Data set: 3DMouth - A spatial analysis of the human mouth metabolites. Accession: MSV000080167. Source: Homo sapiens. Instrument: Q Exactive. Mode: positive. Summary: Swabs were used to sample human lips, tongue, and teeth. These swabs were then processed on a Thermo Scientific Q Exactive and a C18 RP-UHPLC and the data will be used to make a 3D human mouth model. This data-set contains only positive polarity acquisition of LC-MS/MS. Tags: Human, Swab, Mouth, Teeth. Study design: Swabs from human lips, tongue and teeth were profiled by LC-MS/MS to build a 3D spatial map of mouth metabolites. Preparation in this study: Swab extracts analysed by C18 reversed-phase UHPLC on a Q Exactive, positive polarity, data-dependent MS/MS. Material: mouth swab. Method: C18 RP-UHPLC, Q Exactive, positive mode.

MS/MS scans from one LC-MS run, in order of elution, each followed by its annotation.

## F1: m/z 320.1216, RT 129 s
87.0454  1 <C4H7O2+>
102.0925  1 <C5H12NO+>
114.0926  1 <C6H12NO+>
128.0717  1 <C6H10NO2+>
129.0539  2
155.0716  1
188.0822  2 <C10H10N3O+>
205.1334  4
214.0618  2 <C11H8N3O2+>
232.0688  3 <C9H11N3NaO3+ loss of C4H8O2>
247.1474  2
277.1184  1 <C12H18N2NaO4+ loss of HNCO>
303.0999  4
304.1030  1
320.1213  100 <C13H19N3NaO5+ (precursor)>
Assignment: Ion C13H19N3NaO5+, likely [M+Na]+ of C13H19N3O5; structure open. Likely class: Benzene and substituted derivatives.

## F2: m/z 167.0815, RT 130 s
79.0550  2
81.0710  2
84.9602  69
91.0242  5
102.9707  20
105.9643  3
106.0667  23 <C7H8N+ loss of CH3NO2>
108.0697  12
109.0661  3
116.9664  33
120.9811  16
121.0776  8 <C7H9N2+ loss of CH2O2>
123.0918  95 <C7H11N2+ loss of CO2>
124.0476  2
124.0758  23 <C7H10NO+ loss of HNCO>
124.0953  9
125.0800  2
139.9821  23
143.9986  4
144.9630  8
144.9834  2
149.0709  96 <C8H9N2O+ loss of H2O>
150.0746  11
167.0814  100 <C8H11N2O2+ (precursor)>
Assignment: Ion C8H11N2O2+, likely [M+H]+ of C8H10N2O2; structure open.

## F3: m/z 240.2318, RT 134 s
76.0763  16 <C3H10NO+>
83.0860  7 <C6H11+>
140.1432  10 <C9H18N+>
156.1381  2
158.1538  64 <C9H20NO+ loss of C6H10>
159.1573  7
240.2318  100 <C15H30NO+ (precursor)>
Assignment: Ion C15H30NO+, likely [M+H]+ of C15H29NO; structure open. Likely class: Organonitrogen compounds.
Possible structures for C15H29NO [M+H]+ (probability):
7% N-(2-cyclohexyloxypropyl)cyclohexanamine, CC(CNC1CCCCC1)OC1CCCCC1
6% 1-(dicyclohexylamino)propan-2-ol, CC(O)CN(C1CCCCC1)C1CCCCC1
6% N-(2-cyclohexyloxyethyl)-N-methylcyclohexanamine, CN(CCOC1CCCCC1)C1CCCCC1
81% none of these
